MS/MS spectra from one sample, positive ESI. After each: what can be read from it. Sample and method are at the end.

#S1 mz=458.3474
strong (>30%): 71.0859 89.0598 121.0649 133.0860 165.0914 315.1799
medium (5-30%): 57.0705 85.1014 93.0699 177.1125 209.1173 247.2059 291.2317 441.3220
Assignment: Ion formula C25H48NO6+; adduct and structure open. Class: Benzene and substituted derivatives. Estimated probability 1.00. Eluted at 13.2 min.
Peaks: 57.0705 C4H9+ | 71.0859 C5H11+ | 85.1014 C6H13+ | 93.0699 C7H9+ | 121.0649 C8H9O+ | 165.0914 C10H13O2+ | 209.1173 C12H17O3+ | 247.2059 C17H27O+ | 315.1799 C16H27O6+ (C9H21N lost) | 441.3220 C25H45O6+ (NH3 lost)

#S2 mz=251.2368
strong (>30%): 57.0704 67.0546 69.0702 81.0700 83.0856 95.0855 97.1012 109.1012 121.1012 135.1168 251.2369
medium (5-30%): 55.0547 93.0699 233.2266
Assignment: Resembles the [M+H-H2O]+ spectrum of FA 18:1 (m/z 265.2526); the precursor differs by -CH2. Ion formula C17H31O+. Eluted at 13.2 min.
Peaks: 55.0547 C4H7+ (C13H24O lost) | 57.0704 C4H9+ (C13H22O lost) | 67.0546 C5H7+ (C12H24O lost) | 69.0702 C5H9+ (C12H22O lost) | 81.0700 C6H9+ (C11H22O lost) | 83.0856 C6H11+ (C11H20O lost) | 93.0699 C7H9+ (C10H22O lost) | 95.0855 C7H11+ (C10H20O lost) | 97.1012 C7H13+ (C10H18O lost) | 109.1012 C8H13+ (C9H18O lost) | 121.1012 C9H13+ (C8H18O lost) | 135.1168 C10H15+ (C7H16O lost) | 233.2266 C17H29+ (H2O lost) | 251.2369 C17H31O+ precursor

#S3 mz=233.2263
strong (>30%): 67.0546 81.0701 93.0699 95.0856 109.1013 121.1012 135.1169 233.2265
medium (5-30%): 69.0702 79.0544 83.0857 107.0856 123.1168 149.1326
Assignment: Ion formula C17H29+; adduct and structure open. Estimated probability 1.00. Eluted at 13.2 min.
Peaks: 67.0546 C5H7+ (C12H22 lost) | 69.0702 C5H9+ (C12H20 lost) | 79.0544 C6H7+ (C11H22 lost) | 81.0701 C6H9+ (C11H20 lost) | 83.0857 C6H11+ (C11H18 lost) | 93.0699 C7H9+ (C10H20 lost) | 95.0856 C7H11+ (C10H18 lost) | 107.0856 C8H11+ (C9H18 lost) | 109.1013 C8H13+ (C9H16 lost) | 121.1012 C9H13+ (C8H16 lost) | 123.1168 C9H15+ (C8H14 lost) | 135.1169 C10H15+ (C7H14 lost) | 149.1326 C11H17+ (C6H12 lost) | 233.2265 C17H29+ precursor

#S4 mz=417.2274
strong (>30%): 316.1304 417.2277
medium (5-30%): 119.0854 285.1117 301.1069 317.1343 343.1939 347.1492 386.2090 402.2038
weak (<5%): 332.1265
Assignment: [M+H]+ of C24H32O6. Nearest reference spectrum schisandrin A, COc1cc2c(c(OC)c1OC)-c1c(cc(OC)c(OC)c1OC)CC(C)C(C)C2; the fit is partial, so an isomer is as likely. (Phenylpropanoids and polyketides > Tannins). Eluted at 13.3 min.
Peaks: 285.1117 C17H17O4+ (C7H16O2 lost) | 301.1069 C17H17O5+ (C7H16O lost) | 316.1304 C18H20O5+• | 347.1492 C19H23O6+ (C5H10 lost) | 402.2038 C23H30O6+• | 417.2277 C24H33O6+ precursor

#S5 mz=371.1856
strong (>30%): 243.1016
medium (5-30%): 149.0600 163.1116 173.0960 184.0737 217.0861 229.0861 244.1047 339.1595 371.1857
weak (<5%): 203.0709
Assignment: Ion formula C22H27O5+; adduct and structure open. Estimated probability 0.92. Eluted at 13.3 min.
Peaks: 149.0600 C9H9O2+ | 163.1116 C11H15O+ | 173.0960 C12H13O+ (C10H14O4 lost) | 203.0709 C12H11O3+ (C10H16O2 lost) | 217.0861 C13H13O3+ (C9H14O2 lost) | 229.0861 C14H13O3+ (C8H14O2 lost) | 243.1016 C15H15O3+ (C7H12O2 lost) | 339.1595 C21H23O4+ (CH4O lost) | 371.1857 C22H27O5+ precursor

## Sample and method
Instrument: Q-Exactive plus
Preparation in this study: Standard mixtures injected at 5 or 25 uL on Q-Exactive Plus; MS1 resolution 17K or 35K; data-dependent MS2 TOP4 or TOP8.
Material: NIH standard mixture
Run type: standard
Method: MS1 resolution 35K, TOP4
Dose: concentration level 1
Title: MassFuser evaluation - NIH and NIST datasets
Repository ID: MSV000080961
